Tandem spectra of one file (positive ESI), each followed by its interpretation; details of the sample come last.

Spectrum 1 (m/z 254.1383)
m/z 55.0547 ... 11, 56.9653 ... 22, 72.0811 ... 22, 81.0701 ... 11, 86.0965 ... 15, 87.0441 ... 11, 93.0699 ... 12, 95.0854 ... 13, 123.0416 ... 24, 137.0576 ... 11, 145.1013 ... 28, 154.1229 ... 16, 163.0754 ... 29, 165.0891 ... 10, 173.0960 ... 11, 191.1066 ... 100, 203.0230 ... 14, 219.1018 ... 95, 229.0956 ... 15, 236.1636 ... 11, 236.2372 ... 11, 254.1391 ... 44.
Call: Ion formula C13H20NO4+; adduct and structure open. Estimated probability 1.00. Elutes at 3.8 min.
Peak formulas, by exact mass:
- 55.0547 = C4H7+
- 81.0701 = C6H9+
- 87.0441 = C4H7O2+
- 93.0699 = C7H9+
- 95.0854 = C7H11+
- 145.1013 = C11H13+
- 154.1229 = C9H16NO+
- 163.0754 = C10H11O2+ (loss of C3H9NO2)
- 173.0960 = C12H13O+ (loss of CH7NO3)
- 191.1066 = C12H15O2+ (loss of CH5NO2)
- 219.1018 = C13H15O3+ (loss of H2O + NH3)
- 254.1391 = precursor

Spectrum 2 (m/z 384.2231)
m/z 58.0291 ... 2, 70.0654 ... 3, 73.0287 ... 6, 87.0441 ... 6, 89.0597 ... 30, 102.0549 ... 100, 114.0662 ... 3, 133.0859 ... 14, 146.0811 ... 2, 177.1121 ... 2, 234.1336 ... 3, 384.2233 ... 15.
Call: Ion C16H34NO9+, likely [M+H]+ of C16H33NO9; structure open. Estimated probability 0.99. Elutes at 2.3 min.
Structure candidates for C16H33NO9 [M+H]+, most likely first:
- CNC(=O)OCCOCCOCCOCCOCCOCCOCCO, p=0.24
- NC(=O)COCCOCCOCCOCCOCCOCCOCCO (in silico), p=0.12
- something else, p=0.64
Peak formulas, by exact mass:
- 73.0287 = C3H5O2+
- 87.0441 = C4H7O2+
- 89.0597 = C4H9O2+
- 102.0549 = C4H8NO2+
- 384.2233 = precursor

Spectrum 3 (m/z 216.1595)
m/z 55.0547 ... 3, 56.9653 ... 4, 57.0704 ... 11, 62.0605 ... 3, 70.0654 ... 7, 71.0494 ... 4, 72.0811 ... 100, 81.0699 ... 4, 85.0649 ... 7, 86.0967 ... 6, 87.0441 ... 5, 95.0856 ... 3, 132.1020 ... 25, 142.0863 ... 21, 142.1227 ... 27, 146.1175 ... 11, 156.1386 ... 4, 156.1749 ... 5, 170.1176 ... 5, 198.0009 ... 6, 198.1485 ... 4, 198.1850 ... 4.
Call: Ion C11H22NO3+, likely [M+H]+ of C11H21NO3; structure open. Likely class: Carboxylic acids and derivatives. Estimated probability 0.99. Elutes at 3.9 min.
Peak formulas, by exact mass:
- 57.0704 = C4H9+
- 70.0654 = C4H8N+
- 71.0494 = C4H7O+
- 72.0811 = C4H10N+
- 81.0699 = C6H9+
- 85.0649 = C5H9O+
- 86.0967 = C5H12N+
- 87.0441 = C4H7O2+
- 132.1020 = C6H14NO2+ (loss of C5H8O)
- 142.0863 = C7H12NO2+ (loss of C4H10O)
- 142.1227 = C8H16NO+ (loss of C3H6O2)
- 146.1175 = C7H16NO2+ (loss of C4H6O)
- 156.1386 = C9H18NO+ (loss of C2H4O2)
- 170.1176 = C9H16NO2+ (loss of C2H6O)
- 198.1485 = C11H20NO2+ (loss of H2O)

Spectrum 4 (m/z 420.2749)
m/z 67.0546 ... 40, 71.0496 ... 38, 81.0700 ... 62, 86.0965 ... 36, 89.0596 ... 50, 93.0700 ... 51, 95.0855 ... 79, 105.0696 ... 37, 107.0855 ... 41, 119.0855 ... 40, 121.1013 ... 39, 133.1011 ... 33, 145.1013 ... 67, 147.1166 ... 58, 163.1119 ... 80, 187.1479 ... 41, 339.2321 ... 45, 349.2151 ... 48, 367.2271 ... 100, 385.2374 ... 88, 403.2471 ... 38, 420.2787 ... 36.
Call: Ion formula C24H38NO5+; adduct and structure open. Estimated probability 1.00. Elutes at 4.5 min.
Peak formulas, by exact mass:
- 67.0546 = C5H7+
- 71.0496 = C4H7O+
- 81.0700 = C6H9+
- 93.0700 = C7H9+
- 95.0855 = C7H11+
- 105.0696 = C8H9+
- 107.0855 = C8H11+
- 119.0855 = C9H11+
- 121.1013 = C9H13+
- 145.1013 = C11H13+
- 147.1166 = C11H15+
- 163.1119 = C11H15O+
- 187.1479 = C14H19+
- 339.2321 = C23H31O2+ (loss of CH7NO3)
- 349.2151 = C24H29O2+ (loss of H9NO3)
- 367.2271 = C24H31O3+ (loss of 2 H2O + NH3)
- 385.2374 = C24H33O4+ (loss of H2O + NH3)
- 403.2471 = C24H35O5+ (loss of NH3)
- 420.2787 = precursor

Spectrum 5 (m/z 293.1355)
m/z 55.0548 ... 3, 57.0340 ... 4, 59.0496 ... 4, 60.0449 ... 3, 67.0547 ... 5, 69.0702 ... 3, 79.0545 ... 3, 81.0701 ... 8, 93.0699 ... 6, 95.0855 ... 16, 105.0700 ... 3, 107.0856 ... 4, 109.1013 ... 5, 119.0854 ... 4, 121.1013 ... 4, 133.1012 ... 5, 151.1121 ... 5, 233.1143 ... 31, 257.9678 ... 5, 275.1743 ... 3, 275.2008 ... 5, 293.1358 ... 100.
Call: Ion C14H22NaO5+, likely [M+Na]+ of C14H22O5; structure open. Estimated probability 0.96. Elutes at 4.3 min.
Peak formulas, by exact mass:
- 55.0548 = C4H7+
- 57.0340 = C3H5O+
- 59.0496 = C3H7O+
- 67.0547 = C5H7+
- 69.0702 = C5H9+
- 79.0545 = C6H7+
- 81.0701 = C6H9+
- 93.0699 = C7H9+
- 95.0855 = C7H11+
- 105.0700 = C8H9+
- 107.0856 = C8H11+
- 109.1013 = C8H13+
- 119.0854 = C9H11+
- 121.1013 = C9H13+
- 151.1121 = C10H15O+
- 233.1143 = C12H18NaO3+ (loss of C2H4O2)
- 293.1358 = precursor

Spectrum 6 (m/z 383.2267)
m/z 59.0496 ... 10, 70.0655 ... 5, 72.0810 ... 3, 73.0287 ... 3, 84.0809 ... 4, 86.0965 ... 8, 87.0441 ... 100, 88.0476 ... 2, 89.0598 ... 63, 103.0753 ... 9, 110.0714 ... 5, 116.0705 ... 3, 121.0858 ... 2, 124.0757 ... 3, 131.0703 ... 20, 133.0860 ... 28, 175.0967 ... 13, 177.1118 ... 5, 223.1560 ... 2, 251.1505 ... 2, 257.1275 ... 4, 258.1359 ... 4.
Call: Ion C17H35O9+, likely [M+H]+ of C17H34O9; structure open. Estimated probability 0.92. Elutes at 3.4 min.
Structure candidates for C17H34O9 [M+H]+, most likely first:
- COCCOCCOCCOCCOCCOCCOCCC(=O)OC, p=0.13
- 2-methoxy-1,4,7,10,13,16,19,22-octaoxacyclotetracosane, COC1COCCOCCOCCOCCOCCOCCOCCO1, p=0.06
- something else, p=0.81
Peak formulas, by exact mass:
- 59.0496 = C3H7O+
- 87.0441 = C4H7O2+
- 89.0598 = C4H9O2+
- 103.0753 = C5H11O2+
- 131.0703 = C6H11O3+
- 175.0967 = C8H15O4+
- 177.1118 = C8H17O4+

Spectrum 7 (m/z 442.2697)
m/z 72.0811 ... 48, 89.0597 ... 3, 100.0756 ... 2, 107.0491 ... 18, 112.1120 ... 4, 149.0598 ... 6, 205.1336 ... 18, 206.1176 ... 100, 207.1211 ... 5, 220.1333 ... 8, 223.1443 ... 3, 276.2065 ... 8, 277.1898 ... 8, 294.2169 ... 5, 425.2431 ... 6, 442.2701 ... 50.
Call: Ion C25H36N3O4+, likely [M+H]+ of C25H35N3O4; structure open. Estimated probability 0.97. Elutes at 2.9 min.
Structure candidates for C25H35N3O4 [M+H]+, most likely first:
- NCCCCN(CCCNC(=O)CCc1ccc(O)cc1)C(=O)CCc1ccc(O)cc1 (in silico), p=0.17
- O=C(CCc1ccc(O)cc1)NCCCCNCCCNC(=O)CCc1ccc(O)cc1 (in silico), p=0.03
- something else, p=0.80
Peak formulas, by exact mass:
- 72.0811 = C4H10N+
- 107.0491 = C7H7O+
- 112.1120 = C7H14N+
- 149.0598 = C9H9O2+
- 205.1336 = C12H17N2O+
- 206.1176 = C12H16NO2+
- 220.1333 = C13H18NO2+
- 276.2065 = C16H26N3O+
- 277.1898 = C16H25N2O2+
- 294.2169 = C16H28N3O2+
- 425.2431 = C25H33N2O4+ (loss of NH3)
- 442.2701 = precursor

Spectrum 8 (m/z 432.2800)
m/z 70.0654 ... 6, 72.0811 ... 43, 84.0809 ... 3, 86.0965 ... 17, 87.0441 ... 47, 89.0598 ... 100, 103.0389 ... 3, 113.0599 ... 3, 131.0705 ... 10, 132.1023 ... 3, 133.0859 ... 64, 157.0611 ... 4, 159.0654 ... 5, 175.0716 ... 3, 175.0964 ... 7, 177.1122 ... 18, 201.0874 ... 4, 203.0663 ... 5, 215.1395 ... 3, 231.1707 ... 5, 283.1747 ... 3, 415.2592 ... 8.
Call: Ion formula C18H42NO10+; adduct and structure open. Estimated probability 1.00. Elutes at 2.3 min.
Peak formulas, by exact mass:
- 87.0441 = C4H7O2+
- 89.0598 = C4H9O2+
- 131.0705 = C6H11O3+
- 159.0654 = C7H11O4+
- 175.0964 = C8H15O4+
- 177.1122 = C8H17O4+

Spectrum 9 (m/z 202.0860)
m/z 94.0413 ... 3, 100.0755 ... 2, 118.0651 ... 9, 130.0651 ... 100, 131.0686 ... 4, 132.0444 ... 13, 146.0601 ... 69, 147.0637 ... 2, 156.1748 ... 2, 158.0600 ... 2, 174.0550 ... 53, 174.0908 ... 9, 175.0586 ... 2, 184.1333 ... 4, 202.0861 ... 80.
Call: Ion formula C12H12NO2+; adduct and structure open. Estimated probability 0.99. Elutes at 2.6 min.
Peak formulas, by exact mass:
- 118.0651 = C8H8N+ (loss of C4H4O2)
- 130.0651 = C9H8N+ (loss of C3H4O2)
- 132.0444 = C8H6NO+ (loss of C4H6O)
- 146.0601 = C9H8NO+ (loss of C3H4O)
- 174.0550 = C10H8NO2+ (loss of C2H4)
- 174.0908 = C11H12NO+ (loss of CO)
- 202.0861 = precursor

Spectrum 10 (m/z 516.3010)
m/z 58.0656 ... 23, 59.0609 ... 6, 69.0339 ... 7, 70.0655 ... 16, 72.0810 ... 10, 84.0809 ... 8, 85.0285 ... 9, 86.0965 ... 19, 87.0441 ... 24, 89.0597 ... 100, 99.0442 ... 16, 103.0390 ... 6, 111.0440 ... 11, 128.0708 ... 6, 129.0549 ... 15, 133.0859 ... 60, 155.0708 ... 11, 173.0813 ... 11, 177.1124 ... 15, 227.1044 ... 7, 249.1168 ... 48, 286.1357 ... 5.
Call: Ion formula C22H46NO12+; adduct and structure open. Estimated probability 0.97. Elutes at 2.7 min.
Peak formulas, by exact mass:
- 69.0339 = C4H5O+
- 85.0285 = C4H5O2+
- 87.0441 = C4H7O2+
- 89.0597 = C4H9O2+
- 99.0442 = C5H7O2+
- 103.0390 = C4H7O3+
- 111.0440 = C6H7O2+
- 129.0549 = C6H9O3+
- 155.0708 = C8H11O3+
- 173.0813 = C8H13O4+
- 177.1124 = C8H17O4+

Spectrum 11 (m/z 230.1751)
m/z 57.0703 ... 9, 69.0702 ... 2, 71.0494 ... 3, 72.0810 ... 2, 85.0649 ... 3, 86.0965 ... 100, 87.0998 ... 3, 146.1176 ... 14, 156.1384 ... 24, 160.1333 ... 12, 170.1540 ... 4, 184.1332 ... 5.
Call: Ion C12H24NO3+, likely [M+H]+ of C12H23NO3; structure open. Estimated probability 0.91. Elutes at 4.4 min.
Peak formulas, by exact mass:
- 57.0703 = C4H9+
- 86.0965 = C5H12N+
- 146.1176 = C7H16NO2+ (loss of C5H8O)
- 156.1384 = C9H18NO+ (loss of C3H6O2)
- 160.1333 = C8H18NO2+ (loss of C4H6O)
- 184.1332 = C10H18NO2+ (loss of C2H6O)

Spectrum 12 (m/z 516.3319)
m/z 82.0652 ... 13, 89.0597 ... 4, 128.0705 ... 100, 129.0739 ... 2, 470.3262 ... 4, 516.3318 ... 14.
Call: C30H46NO6+ fits the precursor and fragments; [M+H]+ of C30H45NO6. Structure not assigned. Elutes at 4.2 min.
Peak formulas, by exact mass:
- 82.0652 = C5H8N+
- 128.0705 = C6H10NO2+
- 470.3262 = C29H44NO4+ (loss of CH2O2)
- 516.3318 = precursor

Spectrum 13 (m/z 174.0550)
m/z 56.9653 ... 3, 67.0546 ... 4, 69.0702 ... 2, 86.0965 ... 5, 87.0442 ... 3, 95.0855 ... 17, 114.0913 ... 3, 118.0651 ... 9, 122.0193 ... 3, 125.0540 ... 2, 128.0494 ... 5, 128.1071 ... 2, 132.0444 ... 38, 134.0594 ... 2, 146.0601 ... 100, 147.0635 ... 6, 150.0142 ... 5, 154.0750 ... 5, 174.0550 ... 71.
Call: Ion formula C10H8NO2+; adduct and structure open. Estimated probability 1.00. Elutes at 3.4 min.
Structure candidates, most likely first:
- (2-oxo-2,3-dihydro-1H-indol-3-yl)acetic acid, O=C(O)CC1C(O)=Nc2ccccc21 as [M+H-H2O]+, p=0.47
- 1,8b-dihydrofuro[2,3-b]indol-2-one, O=C1CC2C(=Nc3ccccc32)O1 as [M+H]+, p=0.04
- something else, p=0.49
Peak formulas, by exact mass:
- 118.0651 = C8H8N+ (loss of C2O2)
- 128.0494 = C9H6N+ (loss of CH2O2)
- 132.0444 = C8H6NO+ (loss of C2H2O)
- 146.0601 = C9H8NO+ (loss of CO)
- 174.0550 = precursor

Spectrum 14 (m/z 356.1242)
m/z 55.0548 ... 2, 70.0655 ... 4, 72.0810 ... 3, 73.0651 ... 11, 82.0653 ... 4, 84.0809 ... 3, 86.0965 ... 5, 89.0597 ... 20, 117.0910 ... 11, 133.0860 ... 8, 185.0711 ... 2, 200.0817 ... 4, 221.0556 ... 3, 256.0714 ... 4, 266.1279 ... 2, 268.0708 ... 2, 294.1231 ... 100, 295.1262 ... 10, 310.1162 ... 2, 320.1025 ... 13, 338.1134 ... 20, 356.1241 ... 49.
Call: Ion C18H18N3O5+, likely [M+H]+ of C18H17N3O5; structure open. Estimated probability 0.82. Elutes at 2.9 min.
Peak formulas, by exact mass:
- 70.0655 = C4H8N+
- 73.0651 = C4H9O+
- 256.0714 = C13H10N3O3+
- 294.1231 = C17H16N3O2+ (loss of CH2O3)
- 320.1025 = C18H14N3O3+ (loss of 2 H2O)
- 338.1134 = C18H16N3O4+ (loss of H2O)
- 356.1241 = precursor

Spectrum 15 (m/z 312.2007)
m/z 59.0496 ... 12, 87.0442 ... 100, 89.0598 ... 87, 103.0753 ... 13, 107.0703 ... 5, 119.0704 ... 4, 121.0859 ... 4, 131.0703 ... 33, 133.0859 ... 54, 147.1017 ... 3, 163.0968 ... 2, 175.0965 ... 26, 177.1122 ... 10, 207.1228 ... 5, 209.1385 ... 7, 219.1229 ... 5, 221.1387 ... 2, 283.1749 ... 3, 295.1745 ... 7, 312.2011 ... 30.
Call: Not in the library, but it fragments like Hexaethylene glycol (OCCOCCOCCOCCOCCOCCO) offset by +29.0265 = +CH3N. Formula C13H29NO7, [M+H]+. The formula is firmer than the structure. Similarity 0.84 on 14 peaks. Elutes at 2.5 min.
Peak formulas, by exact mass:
- 59.0496 = C3H7O+
- 87.0442 = C4H7O2+
- 89.0598 = C4H9O2+
- 103.0753 = C5H11O2+
- 131.0703 = C6H11O3+
- 177.1122 = C8H17O4+
- 283.1749 = C12H27O7+ (loss of CH3N)
- 312.2011 = precursor

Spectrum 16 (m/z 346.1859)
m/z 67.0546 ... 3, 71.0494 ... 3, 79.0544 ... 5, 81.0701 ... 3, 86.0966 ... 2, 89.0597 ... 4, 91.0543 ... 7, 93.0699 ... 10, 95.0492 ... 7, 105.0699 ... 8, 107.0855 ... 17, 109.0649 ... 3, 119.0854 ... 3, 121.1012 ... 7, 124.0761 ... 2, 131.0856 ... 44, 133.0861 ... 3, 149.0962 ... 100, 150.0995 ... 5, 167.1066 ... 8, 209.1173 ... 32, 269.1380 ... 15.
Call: Ion C16H28NO7+, likely [M+NH4]+ of C16H24O7; structure open. Likely class: Carboxylic acids and derivatives. Estimated probability 0.99. Elutes at 4.1 min.
Peak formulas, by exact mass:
- 79.0544 = C6H7+
- 89.0597 = C4H9O2+
- 91.0543 = C7H7+
- 93.0699 = C7H9+
- 95.0492 = C6H7O+
- 105.0699 = C8H9+
- 107.0855 = C8H11+
- 121.1012 = C9H13+
- 131.0856 = C10H11+
- 149.0962 = C10H13O+
- 167.1066 = C10H15O2+
- 209.1173 = C12H17O3+
- 269.1380 = C14H21O5+ (loss of C2H7NO2)

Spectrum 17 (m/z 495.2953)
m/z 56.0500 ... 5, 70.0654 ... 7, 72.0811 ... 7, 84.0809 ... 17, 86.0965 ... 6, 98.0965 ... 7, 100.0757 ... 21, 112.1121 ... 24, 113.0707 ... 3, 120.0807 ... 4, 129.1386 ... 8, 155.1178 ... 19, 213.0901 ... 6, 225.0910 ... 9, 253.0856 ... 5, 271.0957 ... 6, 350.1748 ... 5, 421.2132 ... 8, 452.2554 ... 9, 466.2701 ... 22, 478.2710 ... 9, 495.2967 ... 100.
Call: Ion C28H39N4O4+, likely [M+H]+ of C28H38N4O4; structure open. Likely class: Macrolactams. Estimated probability 0.95. Elutes at 3.0 min.
Structure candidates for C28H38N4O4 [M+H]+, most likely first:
- O=C1CC2NCCCNCCCCN(CCCN1)C(=O)CCc1ccc(O)c(c1)Oc1ccc2cc1 (in silico), p=0.17
- O=C1CC2NCCCNCCCCN(CCCN1)C(=O)C(Cc1ccc(O)cc1)c1cc2ccc1O (in silico), p=0.03
- something else, p=0.80
Peak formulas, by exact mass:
- 56.0500 = C3H6N+
- 70.0654 = C4H8N+
- 72.0811 = C4H10N+
- 84.0809 = C5H10N+
- 86.0965 = C5H12N+
- 98.0965 = C6H12N+
- 100.0757 = C5H10NO+
- 112.1121 = C7H14N+
- 113.0707 = C5H9N2O+
- 120.0807 = C8H10N+
- 129.1386 = C7H17N2+
- 155.1178 = C8H15N2O+
- 213.0901 = C14H13O2+
- 225.0910 = C15H13O2+
- 253.0856 = C16H13O3+
- 271.0957 = C16H15O4+
- 350.1748 = C22H24NO3+
- 421.2132 = C25H29N2O4+ (loss of C3H10N2)
- 452.2554 = C26H34N3O4+ (loss of C2H5N)
- 466.2701 = C27H36N3O4+ (loss of CH3N)
- 478.2710 = C28H36N3O4+ (loss of NH3)
- 495.2967 = precursor

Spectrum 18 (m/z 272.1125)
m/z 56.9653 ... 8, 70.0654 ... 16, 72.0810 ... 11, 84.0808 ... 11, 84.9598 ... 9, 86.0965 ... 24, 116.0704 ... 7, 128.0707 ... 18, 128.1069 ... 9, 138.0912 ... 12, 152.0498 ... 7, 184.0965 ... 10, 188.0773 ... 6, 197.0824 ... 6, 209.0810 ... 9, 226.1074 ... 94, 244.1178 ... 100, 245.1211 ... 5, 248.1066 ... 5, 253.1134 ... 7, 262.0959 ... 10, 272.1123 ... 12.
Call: Ion formula probably C12H18NO6+. Estimated probability 0.86. Elutes at 2.7 min.
Peak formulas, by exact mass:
- 70.0654 = C4H8N+
- 72.0810 = C4H10N+
- 84.0808 = C5H10N+
- 86.0965 = C5H12N+
- 116.0704 = C5H10NO2+
- 128.0707 = C6H10NO2+
- 128.1069 = C7H14NO+
- 138.0912 = C8H12NO+
- 152.0498 = C11H6N+
- 184.0965 = C9H14NO3+ (loss of C3H4O3)
- 209.0810 = C11H13O4+ (loss of CH5NO2)
- 226.1074 = C11H16NO4+ (loss of CH2O2)
- 244.1178 = C11H18NO5+ (loss of CO)
- 272.1123 = precursor

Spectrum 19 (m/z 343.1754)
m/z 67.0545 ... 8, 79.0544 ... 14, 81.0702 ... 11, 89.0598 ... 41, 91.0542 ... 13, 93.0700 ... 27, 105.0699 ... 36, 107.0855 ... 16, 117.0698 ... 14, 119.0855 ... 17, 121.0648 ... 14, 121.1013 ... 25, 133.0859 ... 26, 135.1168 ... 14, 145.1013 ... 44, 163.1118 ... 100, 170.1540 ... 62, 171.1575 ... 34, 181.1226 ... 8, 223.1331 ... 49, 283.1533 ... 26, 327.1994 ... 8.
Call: Ion C17H27O7+, likely [M+H]+ of C17H26O7; structure open. Estimated probability 0.97. Elutes at 4.3 min.
Peak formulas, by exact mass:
- 67.0545 = C5H7+
- 79.0544 = C6H7+
- 81.0702 = C6H9+
- 89.0598 = C4H9O2+
- 91.0542 = C7H7+
- 93.0700 = C7H9+
- 105.0699 = C8H9+
- 107.0855 = C8H11+
- 117.0698 = C9H9+
- 119.0855 = C9H11+
- 121.0648 = C8H9O+
- 121.1013 = C9H13+
- 135.1168 = C10H15+
- 145.1013 = C11H13+
- 163.1118 = C11H15O+
- 181.1226 = C11H17O2+
- 223.1331 = C13H19O3+
- 283.1533 = C15H23O5+ (loss of C2H4O2)

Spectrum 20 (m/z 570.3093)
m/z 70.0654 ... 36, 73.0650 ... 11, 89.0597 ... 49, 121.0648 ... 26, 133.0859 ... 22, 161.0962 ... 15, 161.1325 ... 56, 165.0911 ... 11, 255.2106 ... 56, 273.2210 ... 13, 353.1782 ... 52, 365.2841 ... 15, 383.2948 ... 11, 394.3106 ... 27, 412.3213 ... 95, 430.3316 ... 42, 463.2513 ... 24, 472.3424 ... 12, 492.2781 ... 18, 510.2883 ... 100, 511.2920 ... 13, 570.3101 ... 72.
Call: Ion C29H48NO8S+, likely [M+H]+ of C29H47NO8S; structure open. Likely class: Steroids and steroid derivatives. Estimated probability 0.92. Elutes at 4.0 min.
Peak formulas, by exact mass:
- 70.0654 = C4H8N+
- 73.0650 = C4H9O+
- 121.0648 = C8H9O+
- 161.0962 = C11H13O+
- 161.1325 = C12H17+
- 165.0911 = C10H13O2+
- 255.2106 = C19H27+
- 273.2210 = C19H29O+
- 353.1782 = C19H29O4S+
- 365.2841 = C26H37O+
- 383.2948 = C26H39O2+
- 394.3106 = C27H40NO+
- 412.3213 = C27H42NO2+
- 430.3316 = C27H44NO3+
- 463.2513 = C26H39O5S+
- 472.3424 = C29H46NO4+ (loss of H2O4S)
- 492.2781 = C27H42NO5S+ (loss of C2H6O3)
- 510.2883 = C27H44NO6S+ (loss of C2H4O2)
- 570.3101 = precursor

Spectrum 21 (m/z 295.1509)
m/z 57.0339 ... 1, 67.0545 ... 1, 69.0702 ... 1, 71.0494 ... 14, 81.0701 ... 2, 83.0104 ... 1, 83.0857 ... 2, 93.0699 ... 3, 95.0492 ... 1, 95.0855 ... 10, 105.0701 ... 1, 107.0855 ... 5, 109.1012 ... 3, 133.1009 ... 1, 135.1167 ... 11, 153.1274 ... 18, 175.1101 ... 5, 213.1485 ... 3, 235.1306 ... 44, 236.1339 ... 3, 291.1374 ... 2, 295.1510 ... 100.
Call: Ion formula C14H24NaO5+; adduct and structure open. Another ion of the same compound would help confirm this. Estimated probability 0.91. Elutes at 4.5 min.
Peak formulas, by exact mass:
- 71.0494 = C4H7O+
- 81.0701 = C6H9+
- 83.0857 = C6H11+
- 93.0699 = C7H9+
- 95.0855 = C7H11+
- 107.0855 = C8H11+
- 109.1012 = C8H13+
- 135.1167 = C10H15+
- 153.1274 = C10H17O+
- 175.1101 = C10H16NaO+
- 213.1485 = C12H21O3+ (loss of C2H3NaO2)
- 235.1306 = C12H20NaO3+ (loss of C2H4O2)
- 295.1510 = precursor

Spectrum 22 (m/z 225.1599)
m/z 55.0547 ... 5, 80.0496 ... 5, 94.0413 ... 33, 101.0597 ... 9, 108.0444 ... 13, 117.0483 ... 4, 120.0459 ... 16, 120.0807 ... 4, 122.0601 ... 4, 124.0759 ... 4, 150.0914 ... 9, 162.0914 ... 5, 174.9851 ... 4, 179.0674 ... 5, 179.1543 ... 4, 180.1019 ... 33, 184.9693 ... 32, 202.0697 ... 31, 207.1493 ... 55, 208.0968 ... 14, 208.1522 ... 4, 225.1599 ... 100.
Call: Ion formula C12H21N2O2+; adduct and structure open. Estimated probability 0.92. Elutes at 2.6 min.
Peak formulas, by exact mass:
- 55.0547 = C4H7+
- 80.0496 = C5H6N+
- 94.0413 = C6H6O+•
- 101.0597 = C5H9O2+
- 108.0444 = C6H6NO+
- 120.0807 = C8H10N+
- 122.0601 = C7H8NO+
- 124.0759 = C7H10NO+
- 150.0914 = C9H12NO+ (loss of C3H9NO)
- 162.0914 = C10H12NO+ (loss of C2H9NO)
- 179.1543 = C11H19N2+ (loss of CH2O2)
- 180.1019 = C10H14NO2+ (loss of C2H7N)
- 207.1493 = C12H19N2O+ (loss of H2O)
- 225.1599 = precursor

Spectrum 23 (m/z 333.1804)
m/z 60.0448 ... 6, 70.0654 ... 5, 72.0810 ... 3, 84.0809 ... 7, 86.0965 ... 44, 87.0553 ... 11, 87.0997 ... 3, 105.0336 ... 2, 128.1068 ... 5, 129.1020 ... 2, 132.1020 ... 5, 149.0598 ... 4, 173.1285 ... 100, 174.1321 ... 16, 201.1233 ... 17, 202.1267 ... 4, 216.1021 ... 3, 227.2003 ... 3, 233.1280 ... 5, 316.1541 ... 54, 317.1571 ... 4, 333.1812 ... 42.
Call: Ion formula probably C18H25N2O4+. Estimated probability 0.58. Elutes at 2.8 min.
Peak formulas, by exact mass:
- 60.0448 = C2H6NO+
- 70.0654 = C4H8N+
- 84.0809 = C5H10N+
- 86.0965 = C5H12N+
- 87.0553 = C3H7N2O+
- 128.1068 = C7H14NO+
- 132.1020 = C6H14NO2+
- 173.1285 = C8H17N2O2+
- 201.1233 = C9H17N2O3+
- 233.1280 = C13H17N2O2+
- 316.1541 = C18H22NO4+ (loss of NH3)
- 333.1812 = precursor

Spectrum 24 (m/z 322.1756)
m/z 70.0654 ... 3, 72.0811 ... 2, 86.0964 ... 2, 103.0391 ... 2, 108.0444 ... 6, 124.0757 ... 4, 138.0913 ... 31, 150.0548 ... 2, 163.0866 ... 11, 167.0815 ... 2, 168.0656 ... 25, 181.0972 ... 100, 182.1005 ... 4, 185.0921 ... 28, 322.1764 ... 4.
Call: Ion formula probably C16H24N3O4+. Another ion of the same compound would help confirm this. Estimated probability 0.76. Elutes at 2.1 min.
Peak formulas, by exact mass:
- 108.0444 = C6H6NO+
- 124.0757 = C7H10NO+
- 138.0913 = C8H12NO+
- 163.0866 = C9H11N2O+
- 168.0656 = C8H10NO3+
- 181.0972 = C9H13N2O2+
- 185.0921 = C8H13N2O3+
- 322.1764 = precursor

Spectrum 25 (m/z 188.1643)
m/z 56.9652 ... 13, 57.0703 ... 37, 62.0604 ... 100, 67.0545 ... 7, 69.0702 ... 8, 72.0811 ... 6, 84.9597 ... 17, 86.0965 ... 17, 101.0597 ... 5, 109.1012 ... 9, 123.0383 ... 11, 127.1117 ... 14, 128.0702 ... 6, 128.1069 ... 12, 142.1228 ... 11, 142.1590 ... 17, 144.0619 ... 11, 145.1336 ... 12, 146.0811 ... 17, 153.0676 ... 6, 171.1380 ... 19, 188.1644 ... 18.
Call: Ion C10H22NO2+, likely [M+H]+ of C10H21NO2; structure open. Estimated probability 0.97. Elutes at 3.8 min.
Structure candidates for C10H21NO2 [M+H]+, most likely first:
- NAE 8:0, CCCCCCCC(=O)NCCO, p=0.44
- something else, p=0.56
Peak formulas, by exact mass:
- 57.0703 = C4H9+
- 62.0604 = C2H8NO+
- 67.0545 = C5H7+
- 69.0702 = C5H9+
- 72.0811 = C4H10N+
- 86.0965 = C5H12N+
- 101.0597 = C5H9O2+ (loss of C5H13N)
- 109.1012 = C8H13+ (loss of C2H9NO2)
- 127.1117 = C8H15O+ (loss of C2H7NO)
- 128.1069 = C7H14NO+ (loss of C3H8O)
- 142.1228 = C8H16NO+ (loss of C2H6O)
- 142.1590 = C9H20N+ (loss of CH2O2)
- 171.1380 = C10H19O2+ (loss of NH3)
- 188.1644 = precursor

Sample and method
Source: Homo sapiens
Acquired on: Q Exactive
Study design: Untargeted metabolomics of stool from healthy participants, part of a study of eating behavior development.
Method: C18 RP-UHPLC, Q Exactive, positive mode
Material: stool
Extract: ethanol-water (9:1)
Clinical group: healthy
Title: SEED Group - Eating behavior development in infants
Keywords: Metabolomics
